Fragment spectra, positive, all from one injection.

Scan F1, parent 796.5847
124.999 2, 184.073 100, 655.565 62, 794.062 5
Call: Composition C45H83NO8P+; not identified further. Class: Glycerophospholipids. Confidence 0.98. tR 449 s.
Fragment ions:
  184.073: C5H15NO4P+
  655.565: C43H75O4+ (loss of C2H8NO4P)

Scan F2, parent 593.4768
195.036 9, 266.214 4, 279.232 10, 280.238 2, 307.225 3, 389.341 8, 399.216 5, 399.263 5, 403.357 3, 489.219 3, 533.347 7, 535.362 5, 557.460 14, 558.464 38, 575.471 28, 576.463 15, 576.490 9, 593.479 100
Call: Composition C36H65O6+; not identified further. Class: Fatty Acyls. Confidence 0.94. tR 145 s.
Fragment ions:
  279.232: C18H31O2+
  307.225: C19H31O3+
  389.341: C26H45O2+
  403.357: C27H47O2+ (loss of C9H18O4)
  557.460: C36H61O4+ (loss of 2 H2O)
  575.471: C36H63O5+ (loss of H2O)
  593.479: precursor

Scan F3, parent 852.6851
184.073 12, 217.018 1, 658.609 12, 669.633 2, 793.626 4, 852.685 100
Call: ether phosphatidylcholine; PC O-42:4; C50H94NO7P; [M+H]+. tR 524 s.
Fragment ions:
  184.073: C5H15NO4P+
  852.685: precursor

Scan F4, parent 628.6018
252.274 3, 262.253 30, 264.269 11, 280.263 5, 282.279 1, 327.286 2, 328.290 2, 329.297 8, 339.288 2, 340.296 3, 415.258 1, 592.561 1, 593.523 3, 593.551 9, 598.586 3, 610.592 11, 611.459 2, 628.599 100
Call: Composition C42H78NO2+; not identified further. Confidence 0.99. tR 491 s.
Fragment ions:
  262.253: C18H32N+
  264.269: C18H34N+
  280.263: C18H34NO+
  282.279: C18H36NO+
  610.592: C42H76NO+ (loss of H2O)
  628.599: precursor

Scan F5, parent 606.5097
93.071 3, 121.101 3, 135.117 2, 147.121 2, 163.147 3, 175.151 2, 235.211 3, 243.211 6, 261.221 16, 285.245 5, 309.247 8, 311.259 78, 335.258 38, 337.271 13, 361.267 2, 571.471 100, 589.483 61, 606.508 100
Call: Level 3: DG 16:1_18:3 | C37H64O5 | [M+NH4]+. tR 415 s.
Fragment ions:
  243.211: C18H27+
  261.221: C18H29O+
  285.245: C17H33O3+
  311.259: C19H35O3+
  335.258: C21H35O3+
  571.471: C37H63O4+ (loss of H2O + NH3)
  589.483: C37H65O5+ (loss of NH3)
  606.508: precursor

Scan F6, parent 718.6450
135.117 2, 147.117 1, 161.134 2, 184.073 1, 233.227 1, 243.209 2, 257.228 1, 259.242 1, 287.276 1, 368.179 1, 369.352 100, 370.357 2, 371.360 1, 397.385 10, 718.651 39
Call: Composition C49H84NO2+; not identified further. Class: Steroids and steroid derivatives. Confidence 1.00. tR 655 s.
Fragment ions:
  369.352: C27H45+
  397.385: C29H49+
  718.651: precursor

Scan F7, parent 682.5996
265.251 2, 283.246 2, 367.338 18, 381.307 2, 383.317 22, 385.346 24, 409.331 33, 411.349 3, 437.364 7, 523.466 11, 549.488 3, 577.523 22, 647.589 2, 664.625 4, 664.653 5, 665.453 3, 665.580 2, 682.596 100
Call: Composition C41H80NO6+; not identified further. Class: Glycerolipids. Confidence 0.99. tR 538 s.
Fragment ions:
  265.251: C18H33O+
  367.338: C27H43+
  383.317: C23H43O4+
  409.331: C25H45O4+
  411.349: C25H47O4+
  437.364: C27H49O4+
  549.488: C35H65O4+ (loss of C6H15NO2)
  577.523: C37H69O4+ (loss of C4H11NO2)
  682.596: precursor

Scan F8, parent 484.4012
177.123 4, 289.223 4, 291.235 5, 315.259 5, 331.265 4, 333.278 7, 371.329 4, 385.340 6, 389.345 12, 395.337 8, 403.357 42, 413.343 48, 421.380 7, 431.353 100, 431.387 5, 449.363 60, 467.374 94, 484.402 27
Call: Best ion formula, uncertain: C28H54NO5+. Confidence 0.69. tR 64 s.
Fragment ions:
  371.329: C26H43O+ (loss of C2H11NO4)
  389.345: C26H45O2+ (loss of C2H9NO3)
  403.357: C27H47O2+ (loss of CH7NO3)
  413.343: C28H45O2+ (loss of H9NO3)
  431.353: C28H47O3+ (loss of 2 H2O + NH3)
  449.363: C28H49O4+ (loss of H2O + NH3)
  467.374: C28H51O5+ (loss of NH3)
  484.402: precursor

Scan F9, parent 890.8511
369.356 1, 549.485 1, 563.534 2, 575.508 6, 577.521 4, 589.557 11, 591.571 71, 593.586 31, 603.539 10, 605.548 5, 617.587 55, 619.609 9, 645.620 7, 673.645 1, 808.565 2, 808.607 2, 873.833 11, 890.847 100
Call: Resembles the [M+NH4]+ spectrum of TG 56:2 (m/z 932.8641); the precursor differs by -C2H2O. 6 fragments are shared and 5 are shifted. Formula C57H108O5, [M+NH4]+. The link is tentative. tR 677 s.
Fragment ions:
  549.485: C35H65O4+
  577.521: C37H69O4+
  589.557: C39H73O3+
  591.571: C39H75O3+
  593.586: C39H77O3+
  605.548: C39H73O4+
  617.587: C41H77O3+
  890.847: precursor

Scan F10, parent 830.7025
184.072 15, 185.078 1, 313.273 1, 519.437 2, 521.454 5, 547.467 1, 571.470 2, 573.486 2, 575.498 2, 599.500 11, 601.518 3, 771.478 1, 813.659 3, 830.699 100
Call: [M+H]+ of PC O-40:1, C48H96NO7P (rule-based lipid annotation). Only the total of carbons and double bonds is known. tR 553 s.
Fragment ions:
  313.273: C19H37O3+
  521.454: C33H61O4+
  830.699: precursor

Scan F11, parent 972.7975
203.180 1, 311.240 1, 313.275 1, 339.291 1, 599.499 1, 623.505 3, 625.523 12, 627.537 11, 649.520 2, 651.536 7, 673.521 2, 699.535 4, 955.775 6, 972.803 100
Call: Lipid: TG 60:10 (C63H102O6, [M+NH4]+). tR 616 s.
Fragment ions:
  203.180: C15H23+
  311.240: C22H31O+
  313.275: C19H37O3+
  339.291: C21H39O3+
  623.505: C41H67O4+
  625.523: C41H69O4+
  627.537: C41H71O4+
  649.520: C43H69O4+
  651.536: C43H71O4+
  673.521: C45H69O4+
  699.535: C47H71O4+
  955.775: C63H103O6+ (loss of NH3)
  972.803: precursor

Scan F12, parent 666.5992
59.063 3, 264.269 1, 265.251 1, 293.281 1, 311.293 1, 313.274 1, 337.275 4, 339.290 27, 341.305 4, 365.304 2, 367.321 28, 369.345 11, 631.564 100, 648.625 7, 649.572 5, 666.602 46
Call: Likely formula C41H76O5 ([M+NH4]+, ion C41H80NO5+). Class: Glycerolipids. Confidence 0.99. tR 518 s.
Fragment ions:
  337.275: C21H37O3+
  339.290: C21H39O3+
  341.305: C21H41O3+
  367.321: C23H43O3+
  631.564: C41H75O4+ (loss of H2O + NH3)
  666.602: precursor

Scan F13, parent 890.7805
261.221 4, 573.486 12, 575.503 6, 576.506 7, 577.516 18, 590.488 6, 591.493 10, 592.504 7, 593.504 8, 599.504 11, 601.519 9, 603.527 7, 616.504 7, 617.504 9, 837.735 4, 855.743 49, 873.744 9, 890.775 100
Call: Likely formula C55H100O7 ([M+NH4]+, ion C55H104NO7+). Class: Glycerolipids. Confidence 0.97. tR 562 s.
Fragment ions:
  261.221: C18H29O+
  573.486: C37H65O4+
  575.503: C37H67O4+
  577.516: C37H69O4+
  601.519: C39H69O4+
  603.527: C35H71O7+
  837.735: C55H97O5+ (loss of 2 H2O + NH3)
  855.743: C55H99O6+ (loss of H2O + NH3)
  890.775: precursor

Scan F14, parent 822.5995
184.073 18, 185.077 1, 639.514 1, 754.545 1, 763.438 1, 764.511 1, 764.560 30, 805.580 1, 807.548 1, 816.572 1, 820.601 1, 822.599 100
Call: Formula only (level 4): ion C47H85NO8P+; adduct uncertain. tR 374 s.
Fragment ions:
  184.073: C5H15NO4P+
  754.545: C42H77NO8P+ (loss of C5H8)
  764.560: C44H79NO7P+ (loss of C3H6O)
  822.599: precursor

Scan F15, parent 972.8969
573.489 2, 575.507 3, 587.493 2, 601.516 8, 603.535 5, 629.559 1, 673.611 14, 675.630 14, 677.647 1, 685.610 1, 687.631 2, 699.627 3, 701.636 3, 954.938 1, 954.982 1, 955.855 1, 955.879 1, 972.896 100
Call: Composition C62H118NO6+; not identified further. Confidence 1.00. tR 677 s.
Fragment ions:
  573.489: C37H65O4+
  575.507: C37H67O4+
  601.516: C39H69O4+
  603.535: C39H71O4+
  673.611: C44H81O4+
  675.630: C44H83O4+
  677.647: C44H85O4+
  685.610: C45H81O4+
  687.631: C45H83O4+
  699.627: C46H83O4+
  955.879: C62H115O6+ (loss of NH3)
  972.896: precursor

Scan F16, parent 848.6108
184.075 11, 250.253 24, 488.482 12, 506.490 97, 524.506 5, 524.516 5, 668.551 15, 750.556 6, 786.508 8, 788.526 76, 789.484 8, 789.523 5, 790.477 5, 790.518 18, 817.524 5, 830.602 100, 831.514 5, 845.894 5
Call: Likely formula C45H85NO13 ([M+H]+, ion C45H86NO13+). Class: Sphingolipids. Confidence 0.90. tR 338 s.
Fragment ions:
  184.075: C12H10NO+
  250.253: C17H32N+
  488.482: C33H62NO+
  506.490: C33H64NO2+
  524.506: C33H66NO3+
  668.551: C39H74NO7+ (loss of C6H12O6)
  750.556: C43H76NO9+ (loss of C2H10O4)
  830.602: C45H84NO12+ (loss of H2O)

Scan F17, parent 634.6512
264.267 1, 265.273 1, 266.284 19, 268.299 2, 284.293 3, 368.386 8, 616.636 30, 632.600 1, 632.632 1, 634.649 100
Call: Composition C42H84NO2+; not identified further. Confidence 1.00. tR 545 s.
Fragment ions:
  266.284: C18H36N+
  268.299: C18H38N+
  616.636: C42H82NO+ (loss of H2O)
  634.649: precursor
Chance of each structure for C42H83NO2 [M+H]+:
  N-[(E,2S,3R)-3-hydroxyoctadec-4-en-2-yl]tetracosanamide, CCCCCCCCCCCCCC=CC(O)C(C)NC(=O)CCCCCCCCCCCCCCCCCCCCCCC, p=30%
  not listed, p=70%

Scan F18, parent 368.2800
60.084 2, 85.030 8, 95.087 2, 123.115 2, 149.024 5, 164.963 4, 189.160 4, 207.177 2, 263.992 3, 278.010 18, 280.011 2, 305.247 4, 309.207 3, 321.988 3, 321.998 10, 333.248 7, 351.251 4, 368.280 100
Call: Lipid: CAR 14:2 (C21H37NO4, [M+H]+). tR 45 s.
Fragment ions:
  85.030: C4H5O2+
  95.087: C7H11+
  149.024: C8H5O3+
  305.247: C20H33O2+ (loss of CH5NO2)
  309.207: C18H29O4+ (loss of C3H9N)
  351.251: C21H35O4+ (loss of NH3)
  368.280: precursor

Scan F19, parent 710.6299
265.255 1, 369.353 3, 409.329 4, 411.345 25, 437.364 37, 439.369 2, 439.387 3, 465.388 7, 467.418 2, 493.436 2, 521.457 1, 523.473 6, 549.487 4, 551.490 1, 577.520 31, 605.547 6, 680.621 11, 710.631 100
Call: Composition C43H84NO6+; not identified further. Class: Glycerolipids. Confidence 1.00. tR 559 s.
Fragment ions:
  369.353: C27H45+
  409.329: C25H45O4+
  411.345: C25H47O4+
  437.364: C27H49O4+
  523.473: C33H63O4+ (loss of C10H21NO2)
  549.487: C35H65O4+ (loss of C8H19NO2)
  577.520: C37H69O4+ (loss of C6H15NO2)
  680.621: C42H82NO5+ (loss of CH2O)
  710.631: precursor

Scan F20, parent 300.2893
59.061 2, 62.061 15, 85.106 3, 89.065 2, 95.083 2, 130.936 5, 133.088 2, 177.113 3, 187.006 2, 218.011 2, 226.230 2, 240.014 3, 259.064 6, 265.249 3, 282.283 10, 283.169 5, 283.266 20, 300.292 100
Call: N-acylethanolamine; NAE 16:0; C18H37NO2; [M+H]+. The spectrum gives chain length, not branching or attachment site. tR 144 s.
Fragment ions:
  62.061: C2H8NO+
  282.283: C18H36NO+ (loss of H2O)
  283.266: C18H35O2+ (loss of NH3)
  300.292: precursor

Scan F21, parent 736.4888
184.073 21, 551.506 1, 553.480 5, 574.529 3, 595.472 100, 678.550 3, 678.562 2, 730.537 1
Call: Precursor ion composition C41H71NO8P+; no structure assigned. tR 342 s.
Fragment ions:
  184.073: C5H15NO4P+

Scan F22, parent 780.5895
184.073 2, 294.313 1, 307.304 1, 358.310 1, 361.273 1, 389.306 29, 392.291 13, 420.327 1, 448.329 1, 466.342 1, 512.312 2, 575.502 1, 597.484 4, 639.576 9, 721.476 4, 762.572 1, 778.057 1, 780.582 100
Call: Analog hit: PE O-40:7 | [M+H]+ | delta +4.0313 | +H4. 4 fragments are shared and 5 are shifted. Formula C45H82NO7P, [M+H]+. The scaffold is a hypothesis. tR 470 s.
Fragment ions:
  184.073: C5H15NO4P+
  358.310: C24H40NO+
  389.306: C25H41O3+
  392.291: C20H43NO4P+
  512.312: C27H47NO6P+
  639.576: C43H75O3+ (loss of C2H8NO4P)

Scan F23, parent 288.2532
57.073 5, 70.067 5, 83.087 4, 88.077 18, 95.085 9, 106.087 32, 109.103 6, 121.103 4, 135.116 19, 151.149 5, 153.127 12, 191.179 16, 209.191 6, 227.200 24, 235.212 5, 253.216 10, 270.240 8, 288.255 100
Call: Composition C16H34NO3+; not identified further. Class: Fatty Acyls. Confidence 1.00. tR 58 s.
Fragment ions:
  83.087: C6H11+
  88.077: C4H10NO+
  95.085: C7H11+ (loss of C9H23NO3)
  106.087: C4H12NO2+ (loss of C12H22O)
  121.103: C9H13+ (loss of C7H21NO3)
  135.116: C10H15+ (loss of C6H19NO3)
  151.149: C11H19+ (loss of C5H15NO3)
  153.127: C10H17O+ (loss of C6H17NO2)
  191.179: C14H23+ (loss of C2H11NO3)
  209.191: C14H25O+ (loss of C2H9NO2)
  227.200: C14H27O2+ (loss of C2H7NO)
  253.216: C16H29O2+ (loss of H2O + NH3)
  288.255: precursor

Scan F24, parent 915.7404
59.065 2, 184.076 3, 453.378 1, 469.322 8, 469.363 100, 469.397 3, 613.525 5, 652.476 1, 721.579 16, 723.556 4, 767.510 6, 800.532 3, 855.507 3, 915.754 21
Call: Composition C58H100NaO6+; not identified further. Another ion of the same compound would help confirm this. Confidence 0.92. tR 338 s.
Fragment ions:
  469.363: C29H50NaO3+
  613.525: C40H69O4+
  915.754: precursor

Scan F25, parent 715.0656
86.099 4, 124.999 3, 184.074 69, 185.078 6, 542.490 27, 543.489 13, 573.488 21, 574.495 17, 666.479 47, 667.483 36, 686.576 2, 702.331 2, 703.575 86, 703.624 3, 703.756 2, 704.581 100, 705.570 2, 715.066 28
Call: Unassigned. tR 360 s.

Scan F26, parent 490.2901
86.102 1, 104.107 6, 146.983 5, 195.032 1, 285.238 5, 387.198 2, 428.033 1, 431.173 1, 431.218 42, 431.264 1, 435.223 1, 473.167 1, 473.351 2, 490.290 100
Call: Lipid LPC 14:0 (C22H46NO7P, [M+Na]+); chains and positions are not fixed. Confidence 0.93. tR 67 s.
Fragment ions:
  104.107: C5H14NO+
  431.218: C19H37NaO7P+ (loss of C3H9N)
  490.290: precursor

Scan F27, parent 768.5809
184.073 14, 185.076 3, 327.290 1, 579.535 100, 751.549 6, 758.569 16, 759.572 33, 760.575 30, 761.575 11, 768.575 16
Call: Likely formula C40H79O10P ([M+NH4]+, ion C40H83NO10P+). Confidence 0.99. tR 384 s.
Fragment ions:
  184.073: C5H15NO4P+
  579.535: C37H71O4+ (loss of C3H12NO6P)
  751.549: C40H80O10P+ (loss of NH3)
  768.575: precursor

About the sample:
Source: Homo sapiens
Method: positive mode QTOF
Material: fasted plasma
Clinical group: healthy control
Data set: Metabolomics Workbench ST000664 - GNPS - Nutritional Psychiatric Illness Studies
